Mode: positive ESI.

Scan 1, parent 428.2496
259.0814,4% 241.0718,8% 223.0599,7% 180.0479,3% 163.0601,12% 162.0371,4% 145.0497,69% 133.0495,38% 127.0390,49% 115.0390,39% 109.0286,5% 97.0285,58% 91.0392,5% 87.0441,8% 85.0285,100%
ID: C18H38NO10+; most likely C18H34O10 as [M+NH4]+. No structure assigned. Class: Fatty Acyls. Observed at 166 s.

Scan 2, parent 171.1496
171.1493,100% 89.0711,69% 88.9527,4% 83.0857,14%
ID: C9H19N2O+; most likely C9H18N2O as [M+H]+. No structure assigned. Observed at 167 s.
Structure candidates for C9H18N2O [M+H]+, most likely first: 8% 2-amino-N-cyclohexylpropanamide, CC(N)C(=O)NC1CCCCC1; 4% 2-(methylamino)-N-(1-methylcyclopentyl)acetamide, CNCC(=O)NC1(C)CCCC1; 4% 1-Cyclohexyl-3-ethylurea, CCNC(=O)NC1CCCCC1; 84% none of these

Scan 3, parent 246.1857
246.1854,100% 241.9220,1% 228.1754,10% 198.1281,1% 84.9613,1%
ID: Ion formula C16H24NO+; adduct and structure open. Observed at 168 s.

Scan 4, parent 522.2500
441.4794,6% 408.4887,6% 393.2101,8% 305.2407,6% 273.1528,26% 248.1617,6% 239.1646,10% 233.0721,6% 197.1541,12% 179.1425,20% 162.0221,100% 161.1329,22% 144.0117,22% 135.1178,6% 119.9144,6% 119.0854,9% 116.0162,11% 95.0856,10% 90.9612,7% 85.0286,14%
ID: C22H40N3O9S+; most likely C22H39N3O9S as [M+H]+. No structure assigned. Class: Carboxylic acids and derivatives. Observed at 169 s.
Structure candidates for C22H39N3O9S [M+H]+, most likely first: 17% NC(CCC(=O)NC(CSC(CCCCCCCCCO)CC(=O)O)C(=O)NCC(=O)O)C(=O)O (in silico); 83% none of these

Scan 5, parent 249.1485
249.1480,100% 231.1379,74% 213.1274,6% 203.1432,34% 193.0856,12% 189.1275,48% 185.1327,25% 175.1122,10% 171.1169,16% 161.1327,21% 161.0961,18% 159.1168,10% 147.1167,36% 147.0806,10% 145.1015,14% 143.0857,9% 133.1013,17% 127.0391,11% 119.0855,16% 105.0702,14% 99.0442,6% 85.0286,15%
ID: Ion formula C15H21O3+; adduct and structure open. Observed at 169 s.

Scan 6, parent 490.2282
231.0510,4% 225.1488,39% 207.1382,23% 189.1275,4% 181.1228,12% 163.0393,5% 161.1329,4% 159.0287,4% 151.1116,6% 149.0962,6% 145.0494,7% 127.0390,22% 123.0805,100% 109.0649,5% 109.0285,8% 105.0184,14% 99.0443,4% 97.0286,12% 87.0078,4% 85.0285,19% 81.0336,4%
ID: C22H36NO11+; most likely C22H32O11 as [M+NH4]+. No structure assigned. Observed at 170 s.

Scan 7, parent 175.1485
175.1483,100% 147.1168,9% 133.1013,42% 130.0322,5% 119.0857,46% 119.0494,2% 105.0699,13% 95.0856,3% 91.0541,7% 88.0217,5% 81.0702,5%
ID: Ion formula C13H19+; adduct and structure open. Observed at 170 s.
Structure candidates for C13H20O [M+H-H2O]+, most likely first: 12% 2,5,5-trimethyl-1,3,6,7-tetrahydronaphthalen-2-ol, CC1(O)CC=C2C(=CCCC2(C)C)C1; 3% CC1=CC2=CC(O)CC(C)(C)C2CC1 (in silico); 85% none of these

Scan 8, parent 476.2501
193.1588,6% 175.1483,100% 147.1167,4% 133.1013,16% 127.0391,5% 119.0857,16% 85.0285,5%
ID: C22H38NO10+; most likely C22H34O10 as [M+NH4]+. No structure assigned. Observed at 170 s.
Structure candidates for C22H34O10 [M+NH4]+, most likely first: 26% CC1=CC(=O)CC(C)(C)C1CCC(C)OC1OC(COC(=O)CC(=O)O)C(O)C(O)C1O; 74% none of these

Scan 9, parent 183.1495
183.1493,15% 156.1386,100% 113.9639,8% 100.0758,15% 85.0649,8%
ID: C10H19N2O+; most likely C10H18N2O as [M+H]+. No structure assigned. Observed at 172 s.

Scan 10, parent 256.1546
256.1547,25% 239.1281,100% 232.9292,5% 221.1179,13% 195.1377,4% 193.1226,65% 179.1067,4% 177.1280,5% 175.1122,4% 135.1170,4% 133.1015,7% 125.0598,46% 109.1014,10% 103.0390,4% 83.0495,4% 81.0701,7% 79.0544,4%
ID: C13H22NO4+; most likely C13H18O4 as [M+NH4]+. No structure assigned. Observed at 173 s.

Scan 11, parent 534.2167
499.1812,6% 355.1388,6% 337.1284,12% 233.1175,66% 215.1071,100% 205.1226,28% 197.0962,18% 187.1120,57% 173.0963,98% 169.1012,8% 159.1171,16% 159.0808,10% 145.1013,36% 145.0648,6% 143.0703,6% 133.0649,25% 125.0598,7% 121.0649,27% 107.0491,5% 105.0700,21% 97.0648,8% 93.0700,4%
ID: C23H36NO13+; most likely C23H32O13 as [M+NH4]+. No structure assigned. Observed at 173 s.

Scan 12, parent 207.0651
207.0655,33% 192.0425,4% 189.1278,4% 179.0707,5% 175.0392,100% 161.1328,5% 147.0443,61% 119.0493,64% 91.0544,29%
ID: Ion formula C11H11O4+; adduct and structure open. Class: Cinnamic acids and derivatives. Possibly formed in the source. Observed at 173 s.

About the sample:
Sample origin: Cucumis melo
Acquired on: q-exactive
Study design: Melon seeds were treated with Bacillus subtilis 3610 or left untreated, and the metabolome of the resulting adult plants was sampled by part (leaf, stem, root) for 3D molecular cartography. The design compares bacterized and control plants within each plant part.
This injection: treatment: untreated seeds (control); time: 45 days plant; material: leaf
Study: Bacterized plants 2 - control and 3610
Repository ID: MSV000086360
